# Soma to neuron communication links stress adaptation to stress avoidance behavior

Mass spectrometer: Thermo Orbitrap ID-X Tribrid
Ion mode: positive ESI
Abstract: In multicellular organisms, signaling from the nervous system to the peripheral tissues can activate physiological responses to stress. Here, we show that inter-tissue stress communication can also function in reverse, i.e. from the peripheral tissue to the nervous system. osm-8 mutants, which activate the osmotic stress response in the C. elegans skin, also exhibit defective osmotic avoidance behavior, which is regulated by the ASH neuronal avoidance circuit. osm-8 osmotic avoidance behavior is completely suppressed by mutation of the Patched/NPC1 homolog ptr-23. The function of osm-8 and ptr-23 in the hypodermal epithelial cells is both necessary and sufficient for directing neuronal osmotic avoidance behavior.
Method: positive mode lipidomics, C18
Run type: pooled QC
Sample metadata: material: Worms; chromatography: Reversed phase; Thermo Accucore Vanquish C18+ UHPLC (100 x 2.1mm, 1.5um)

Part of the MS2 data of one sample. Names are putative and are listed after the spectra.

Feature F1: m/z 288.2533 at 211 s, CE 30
ions = {88.0757: (4201, "C4H10NO+"), 106.0859: (9999, "C4H12NO2+ loss of C12H22O"), 109.1009: (1616, "C8H13+ loss of C8H21NO3"), 151.0830: 1145, 195.9152: 1438, 227.1999: (1296, "C14H27O2+ loss of C2H7NO"), 270.2783: 1299}
Feature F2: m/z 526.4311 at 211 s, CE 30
ions = {59.0603: 1227, 76.0287: 1014, 88.1121: 2903, 89.0595: 9506, 102.0913: 1659, 102.1276: 1087, 133.0859: 9999, 177.1127: 2491, 310.7487: 1224, 327.2000: (3391, "C14H31O8+ loss of C13H29N")}
Feature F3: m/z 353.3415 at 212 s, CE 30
ions = {69.0700: (6337, "C5H9+"), 81.0696: (2685, "C6H9+"), 83.0854: (4028, "C6H11+"), 95.0856: (5649, "C7H11+"), 109.1013: (9999, "C8H13+"), 111.1168: (2995, "C8H15+"), 123.0805: (5112, "C8H11O+"), 123.1170: (9853, "C9H15+"), 137.1328: (4934, "C10H17+"), 151.1484: (5390, "C11H19+"), 153.0252: 2505}
Feature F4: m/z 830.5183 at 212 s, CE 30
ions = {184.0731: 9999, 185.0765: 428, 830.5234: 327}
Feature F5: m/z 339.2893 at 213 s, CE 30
ions = {69.0698: (5297, "C5H9+"), 97.1014: (5322, "C7H13+"), 109.1012: (9423, "C8H13+"), 123.1164: (6030, "C9H15+"), 136.1744: 4411, 137.1328: (5390, "C10H17+"), 149.1312: (5317, "C11H17+ loss of C10H22O3"), 265.7285: 4343, 321.2787: (6767, "C21H37O2+ loss of H2O"), 339.2897: (9999, "precursor")}
Feature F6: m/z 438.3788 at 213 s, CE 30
ions = {88.1116: 2440, 89.0595: 9340, 133.0857: 9999, 184.0761: 1915, 233.0680: 2030, 239.1483: (8910, "C10H23O6+ loss of C13H29N"), 245.8596: 1825, 365.0545: 2280, 379.2803: 1976, 380.3159: 3855}
Feature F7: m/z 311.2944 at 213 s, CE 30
ions = {69.0698: (4790, "C5H9+"), 83.0856: (6191, "C6H11+"), 85.0636: 3474, 95.0856: (5043, "C7H11+"), 97.1008: (4980, "C7H13+"), 109.1007: (9999, "C8H13+"), 111.1168: (5878, "C8H15+"), 133.8334: 4419, 151.1483: (6811, "C11H19+ loss of C9H20O2"), 266.2431: 4265}
Feature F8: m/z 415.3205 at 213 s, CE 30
ions = {59.0604: 1670, 95.0855: (2143, "C7H11+"), 119.0851: (9999, "C9H11+"), 123.1166: (1583, "C9H15+"), 159.9040: 1291, 191.1048: 2231, 379.3006: 2239, 397.3090: (3274, "C27H41O2+ loss of H2O")}
Feature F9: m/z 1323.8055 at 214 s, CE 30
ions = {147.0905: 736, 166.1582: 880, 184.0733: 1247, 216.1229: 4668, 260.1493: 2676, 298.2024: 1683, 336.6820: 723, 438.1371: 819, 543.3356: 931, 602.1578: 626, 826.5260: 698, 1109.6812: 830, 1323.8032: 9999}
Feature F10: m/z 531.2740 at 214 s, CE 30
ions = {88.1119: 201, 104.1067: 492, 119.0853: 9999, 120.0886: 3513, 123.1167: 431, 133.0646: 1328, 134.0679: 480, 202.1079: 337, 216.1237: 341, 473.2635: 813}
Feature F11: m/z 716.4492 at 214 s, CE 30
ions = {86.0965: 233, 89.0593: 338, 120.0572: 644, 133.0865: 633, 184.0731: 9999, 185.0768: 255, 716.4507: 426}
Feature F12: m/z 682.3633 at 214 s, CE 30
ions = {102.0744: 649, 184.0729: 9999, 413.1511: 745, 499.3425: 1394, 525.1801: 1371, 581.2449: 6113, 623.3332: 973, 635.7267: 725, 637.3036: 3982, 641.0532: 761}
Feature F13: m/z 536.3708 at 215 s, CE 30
ions = {86.0966: 245, 88.1116: 219, 104.1066: 285, 184.0731: (9999, "C5H15NO4P+"), 536.3751: (234, "precursor")}
Feature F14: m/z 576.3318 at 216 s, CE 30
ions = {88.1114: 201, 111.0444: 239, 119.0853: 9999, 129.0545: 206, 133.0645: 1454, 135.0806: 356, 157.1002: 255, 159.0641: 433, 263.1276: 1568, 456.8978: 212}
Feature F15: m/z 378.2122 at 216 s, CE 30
ions = {55.0540: (3405, "C4H7+"), 57.0334: (4785, "C3H5O+"), 75.1072: 2739, 97.0648: (6035, "C6H9O+"), 99.0439: (9999, "C5H7O2+"), 123.0807: (5351, "C8H11O+"), 261.0652: 3340}
Feature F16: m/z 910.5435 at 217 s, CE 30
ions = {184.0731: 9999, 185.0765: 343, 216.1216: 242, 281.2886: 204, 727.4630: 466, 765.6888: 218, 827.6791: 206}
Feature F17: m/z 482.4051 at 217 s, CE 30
ions = {71.0856: (821, "C5H11+"), 89.0595: 9999, 133.0856: 6972, 177.1122: 2029, 283.1755: (5024, "C12H27O7+ loss of C13H29N"), 317.9594: 795, 468.1771: 1016}
Feature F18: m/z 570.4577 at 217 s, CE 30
ions = {71.0853: (887, "C5H11+"), 87.0440: (859, "C4H7O2+"), 88.1120: 1178, 89.0595: (9999, "C4H9O2+"), 117.0907: (763, "C6H13O2+"), 133.0858: (7763, "C6H13O3+"), 177.1125: (2524, "C8H17O4+"), 225.1652: 616, 260.9484: 578, 327.2915: 1080, 371.2279: (2108, "C16H35O9+ loss of C13H29N"), 514.8697: 597}
Feature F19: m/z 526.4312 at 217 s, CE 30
ions = {85.1011: (694, "C6H13+"), 88.1121: 1191, 89.0595: 9193, 102.0912: 840, 131.9432: 816, 133.0858: 9999, 177.1121: 2126, 327.1990: 3132, 455.0778: 713}
Feature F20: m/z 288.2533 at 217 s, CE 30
ions = {60.0445: (1103, "C2H6NO+"), 88.0755: (4995, "C4H10NO+"), 106.0861: (9999, "C4H12NO2+ loss of C12H22O"), 111.0803: (1098, "C7H11O+ loss of C9H23NO2"), 227.2012: 2240, 270.2796: 1460, 288.2497: (1054, "precursor")}
Feature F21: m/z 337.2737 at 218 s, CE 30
ions = {64.9381: 4502, 83.0856: (8734, "C6H11+"), 95.0852: (8876, "C7H11+"), 109.1012: (9525, "C8H13+"), 123.0797: (5541, "C8H11O+"), 123.1170: (9999, "C9H15+"), 135.9479: 4714, 137.1323: (6606, "C10H17+"), 151.1469: (4809, "C11H19+ loss of C10H18O3"), 217.1683: 4965}
Feature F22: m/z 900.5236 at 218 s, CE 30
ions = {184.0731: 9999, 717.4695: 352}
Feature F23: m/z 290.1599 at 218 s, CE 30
ions = {81.0014: 2021, 127.0757: (3667, "C7H11O2+ loss of C6H13NO4"), 169.0848: (9999, "C9H13O3+ loss of C4H11NO3"), 185.1166: (2453, "C10H17O3+ loss of C3H7NO3"), 227.1277: (2929, "C12H19O4+ loss of CH5NO2")}
Feature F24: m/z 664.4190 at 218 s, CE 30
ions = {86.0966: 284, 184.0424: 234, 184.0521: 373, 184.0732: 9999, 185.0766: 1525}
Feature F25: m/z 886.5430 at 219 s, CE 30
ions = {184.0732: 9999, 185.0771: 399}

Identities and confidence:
F1 (288.2533): Lauryl diethanolamide, CCCCCCCCCCCC(=O)N(CCO)CCO or a close isomer (C16H33NO3, [M+H]+). Class: Fatty Acyls. Estimated probability 0.96.
Chance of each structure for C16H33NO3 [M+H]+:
- Lauryl diethanolamide, CCCCCCCCCCCC(=O)N(CCO)CCO (15%)
- something else (85%)
F2 (526.4311): The ion is C27H60NO8+. Class: Organooxygen compounds. Estimated probability 0.99.
F3 (353.3415): The ion is C23H45O2+. Estimated probability 0.99.
F4 (830.5183): No confident match or formula.
F5 (339.2893): The ion is C21H39O3+. May be an in-source fragment. Estimated probability 0.99.
F6 (438.3788): The ion is C23H52NO6+. Class: Organooxygen compounds. Estimated probability 0.97.
F7 (311.2944): The ion is C20H39O2+.
F8 (415.3205): The ion is C27H43O3+. Class: Steroids and steroid derivatives.
F9 (1323.8055): Unassigned.
F10 (531.2740): No annotation.
F11 (716.4492): Unassigned.
F12 (682.3633): Unknown.
F13 (536.3708): [M+H]+ of LPC 19:1, C27H54NO7P (rule-based lipid annotation). The chain is known only by its carbons and double bonds.
F14 (576.3318): Not annotated.
F15 (378.2122): C17H32NO8+; most likely C17H28O8 as [M+NH4]+. No structure assigned.
Chance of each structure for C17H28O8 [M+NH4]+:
- C(OCC(COCC1CO1)(COCC1CO1)COCC1CO1)C1CO1 (28%)
- CCC(=O)OCC(COC(=O)CC)(COC(=O)CC)COC(=O)CC (5%)
- something else (67%)
F16 (910.5435): Unassigned.
F17 (482.4051): C25H56NO7+; most likely C25H52O7 as [M+NH4]+. No structure assigned. Class: Organooxygen compounds. Estimated probability 0.93.
Chance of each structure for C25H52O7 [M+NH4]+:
- CCCCCCCCCCCCCOCCOCCOCCOCCOCCOCCO (28%)
- CCCCCCCCCCCC(C)OCCOCCOCCOCCOCCOCCO (in silico) (6%)
- something else (66%)
F18 (570.4577): C29H64NO9+; most likely C29H60O9 as [M+NH4]+. No structure assigned. Class: Organooxygen compounds. Estimated probability 0.93.
Chance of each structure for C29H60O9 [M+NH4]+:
- CCCCCCCCCCCC(C)OCCOCCOCCOCCOCCOCCOCCOCCO (26%)
- CCCCCCCCCCCCCOCCOCCOCCOCCOCCOCCOCCOCCO (14%)
- CCCCCCCCCCC(CC)OCCOCCOCCOCCOCCOCCOCCOCCO (in silico) (4%)
- CCCCCCC(CCCCCC)OCCOCCOCCOCCOCCOCCOCCOCCO (in silico) (3%)
- something else (53%)
F19 (526.4312): C27H60NO8+; most likely C27H56O8 as [M+NH4]+. No structure assigned. Class: Organooxygen compounds. Estimated probability 0.97.
Chance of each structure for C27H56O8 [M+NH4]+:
- CCCCCCCCCCCCCOCCOCCOCCOCCOCCOCCOCCO (19%)
- CCCCCCCCCCCC(C)OCCOCCOCCOCCOCCOCCOCCO (in silico) (10%)
- something else (71%)
F20 (288.2533): Lauryl diethanolamide, CCCCCCCCCCCC(=O)N(CCO)CCO or a close isomer (C16H33NO3, [M+H]+). Class: Fatty Acyls. Estimated probability 0.97.
Chance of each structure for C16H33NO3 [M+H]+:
- Lauryl diethanolamide, CCCCCCCCCCCC(=O)N(CCO)CCO (16%)
- something else (84%)
F21 (337.2737): The ion is C21H37O3+. May be an in-source fragment.
F22 (900.5236): No confident match or formula.
F23 (290.1599): C13H24NO6+; most likely C13H20O6 as [M+NH4]+. No structure assigned. Estimated probability 0.93.
F24 (664.4190): Unassigned.
F25 (886.5430): No confident match or formula.
